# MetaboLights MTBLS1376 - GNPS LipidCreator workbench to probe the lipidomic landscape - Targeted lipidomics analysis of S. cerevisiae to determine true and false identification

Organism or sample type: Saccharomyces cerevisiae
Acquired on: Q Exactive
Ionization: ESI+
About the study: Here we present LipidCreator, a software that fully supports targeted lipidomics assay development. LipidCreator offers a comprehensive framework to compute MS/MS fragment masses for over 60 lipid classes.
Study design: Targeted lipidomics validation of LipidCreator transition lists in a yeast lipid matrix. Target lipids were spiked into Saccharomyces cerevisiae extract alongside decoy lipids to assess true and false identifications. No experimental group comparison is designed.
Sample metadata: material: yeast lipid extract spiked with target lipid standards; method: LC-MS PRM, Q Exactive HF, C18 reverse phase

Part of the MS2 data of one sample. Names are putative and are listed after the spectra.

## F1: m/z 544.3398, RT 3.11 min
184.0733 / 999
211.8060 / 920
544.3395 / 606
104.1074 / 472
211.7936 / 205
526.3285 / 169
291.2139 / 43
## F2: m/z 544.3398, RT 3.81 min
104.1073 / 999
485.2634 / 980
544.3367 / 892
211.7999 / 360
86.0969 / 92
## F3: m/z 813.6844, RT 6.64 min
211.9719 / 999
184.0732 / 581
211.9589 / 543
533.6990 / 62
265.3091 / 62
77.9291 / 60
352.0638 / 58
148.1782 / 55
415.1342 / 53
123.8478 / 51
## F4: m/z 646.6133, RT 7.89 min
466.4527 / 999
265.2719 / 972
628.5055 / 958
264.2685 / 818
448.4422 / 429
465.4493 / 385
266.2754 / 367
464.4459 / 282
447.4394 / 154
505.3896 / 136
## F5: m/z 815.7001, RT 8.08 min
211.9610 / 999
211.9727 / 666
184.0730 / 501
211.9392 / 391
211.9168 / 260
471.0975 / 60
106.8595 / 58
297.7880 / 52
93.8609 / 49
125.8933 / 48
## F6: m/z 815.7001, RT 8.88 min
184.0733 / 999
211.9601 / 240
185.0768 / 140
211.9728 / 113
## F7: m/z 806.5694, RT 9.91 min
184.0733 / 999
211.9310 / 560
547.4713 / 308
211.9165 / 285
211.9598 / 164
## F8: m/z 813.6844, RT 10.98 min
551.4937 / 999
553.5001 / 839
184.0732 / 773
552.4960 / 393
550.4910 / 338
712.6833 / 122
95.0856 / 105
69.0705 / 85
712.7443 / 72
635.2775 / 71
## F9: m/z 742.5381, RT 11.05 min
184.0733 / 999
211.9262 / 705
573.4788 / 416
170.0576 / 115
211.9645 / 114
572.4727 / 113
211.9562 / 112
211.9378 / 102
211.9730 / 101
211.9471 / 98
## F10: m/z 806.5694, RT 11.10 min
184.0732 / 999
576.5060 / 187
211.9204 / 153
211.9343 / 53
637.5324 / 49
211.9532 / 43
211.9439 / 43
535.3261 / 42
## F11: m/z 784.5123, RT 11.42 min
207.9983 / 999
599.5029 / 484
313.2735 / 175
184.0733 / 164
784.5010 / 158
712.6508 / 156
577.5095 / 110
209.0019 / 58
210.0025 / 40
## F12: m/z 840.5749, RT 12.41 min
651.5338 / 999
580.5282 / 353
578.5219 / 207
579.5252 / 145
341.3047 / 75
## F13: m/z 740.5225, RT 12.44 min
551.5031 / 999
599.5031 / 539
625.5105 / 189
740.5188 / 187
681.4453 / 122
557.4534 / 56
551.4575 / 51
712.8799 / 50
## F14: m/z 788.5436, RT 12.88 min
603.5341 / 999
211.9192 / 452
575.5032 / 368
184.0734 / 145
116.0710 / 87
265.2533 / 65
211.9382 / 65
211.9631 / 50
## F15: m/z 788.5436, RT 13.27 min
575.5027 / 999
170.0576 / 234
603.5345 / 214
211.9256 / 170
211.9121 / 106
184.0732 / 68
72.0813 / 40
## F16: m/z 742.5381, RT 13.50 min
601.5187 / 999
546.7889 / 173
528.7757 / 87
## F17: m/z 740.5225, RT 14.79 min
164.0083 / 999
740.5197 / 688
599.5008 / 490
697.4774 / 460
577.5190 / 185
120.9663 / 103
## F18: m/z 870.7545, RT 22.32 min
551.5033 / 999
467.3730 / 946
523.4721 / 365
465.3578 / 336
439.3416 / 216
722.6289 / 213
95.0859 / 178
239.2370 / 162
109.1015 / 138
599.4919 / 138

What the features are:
F1 (544.3398): lysophosphatidylcholine; LPC 20:4; C28H50NO7P; [M+H]+. Double-bond position and branching are not determined.
Fragment ions: 544.3395 = C28H51NO7P+ (precursor); 526.3285 = C28H49NO6P+ (H2O lost); 184.0733 = C5H15NO4P+; 104.1074 = C5H14NO+
F2 (544.3398): Ion C26H52NNaO7P+, likely [M+Na]+ of C26H52NO7P; structure open. Likely class: Glycerophospholipids.
Fragment ions: 544.3367 = C26H52NNaO7P+ (precursor); 485.2634 = C23H43NaO7P+ (C3H9N lost); 104.1073 = C5H14NO+; 86.0969 = C5H12N+
F3 (813.6844): Level 3: SM 42:2;O2 | C47H93N2O6P | [M+H]+.
Fragment ions: 184.0732 = C5H15NO4P+
F4 (646.6133): ceramide; Cer 18:1;O2/24:2; C42H79NO3; [M+H]+.
Fragment ions: 464.4459 = C30H58NO2+; 264.2685 = C18H34N+
F5 (815.7001): Lipid: SM 42:1;O2 (C47H95N2O6P, [M+H]+). Only the total of carbons and double bonds is known.
Fragment ions: 184.0730 = C5H15NO4P+
F6 (815.7001): Level 3: SM 42:1;O2 | C47H95N2O6P | [M+H]+. Sum composition; the individual chains are not resolved.
Fragment ions: 184.0733 = C5H15NO4P+
F7 (806.5694): PC 38:6, C46H80NO8P, [M+H]+; phosphatidylcholine by its class-specific fragments.
Fragment ions: 547.4713 = C35H63O4+; 184.0733 = C5H15NO4P+
F8 (813.6844): SM 42:2;O2, C47H93N2O6P, [M+H]+; sphingomyelin by its class-specific fragments.
Fragment ions: 184.0732 = C5H15NO4P+; 95.0856 = C7H11+; 69.0705 = C5H9+
F9 (742.5381): Ion formula C41H77NO8P+; adduct and structure open. Likely class: Glycerophospholipids.
Fragment ions: 184.0733 = C5H15NO4P+; 170.0576 = C4H13NO4P+
F10 (806.5694): Fragments are those of a phosphatidylcholine. Mass fits PC 38:6, C46H80NO8P, as [M+H]+.
Fragment ions: 637.5324 = C39H74O4P+; 184.0732 = C5H15NO4P+
F11 (784.5123): Fragments are those of a phosphatidylserine. Mass fits PS 36:4, C42H74NO10P, as [M+H]+.
Fragment ions: 599.5029 = C39H67O4+; 313.2735 = C19H37O3+
F12 (840.5749): Level 3: PG 40:6 | C46H79O10P | [M+NH4]+. Only the total of carbons and double bonds is known.
Fragment ions: 341.3047 = C21H41O3+
F13 (740.5225): Level 3: PE 36:4 | C41H74NO8P | [M+H]+.
Fragment ions: 740.5188 = C41H75NO8P+ (precursor); 599.5031 = C39H67O4+; 551.5031 = C35H67O4+
F14 (788.5436): phosphatidylserine; PS 36:2; C42H78NO10P; [M+H]+.
Fragment ions: 603.5341 = C39H71O4+; 575.5032 = C37H67O4+; 265.2533 = C18H33O+; 116.0710 = C5H10NO2+
F15 (788.5436): Lipid PS 36:2 (C42H78NO10P, [M+H]+); chains and positions are not fixed.
Fragment ions: 603.5345 = C39H71O4+; 575.5027 = C37H67O4+; 184.0732 = C5H15NO4P+; 170.0576 = C4H13NO4P+; 72.0813 = C4H10N+
F16 (742.5381): Level 3: PE 36:3 | C41H76NO8P | [M+H]+. Sum composition; the individual chains are not resolved.
Fragment ions: 601.5187 = C39H69O4+
F17 (740.5225): Ion C39H76NNaO8P+, likely [M+Na]+ of C39H76NO8P; structure open. Likely class: Glycerophospholipids.
Fragment ions: 740.5197 = C39H76NNaO8P+ (precursor); 697.4774 = C37H71NaO8P+ (C2H5N lost); 599.5008 = C37H68NaO4+; 577.5190 = C37H69O4+; 164.0083 = C2H8NNaO4P+
F18 (870.7545): Ion formula C55H100NO6+; adduct and structure open. Likely class: Glycerolipids.
Fragment ions: 722.6289 = C44H84NO6+; 599.4919 = C38H65NO4+•; 551.5033 = C35H67O4+; 523.4721 = C33H63O4+; 467.3730 = C28H51O5+; 465.3578 = C28H49O5+; 439.3416 = C26H47O5+; 239.2370 = C16H31O+; 109.1015 = C8H13+; 95.0859 = C7H11+
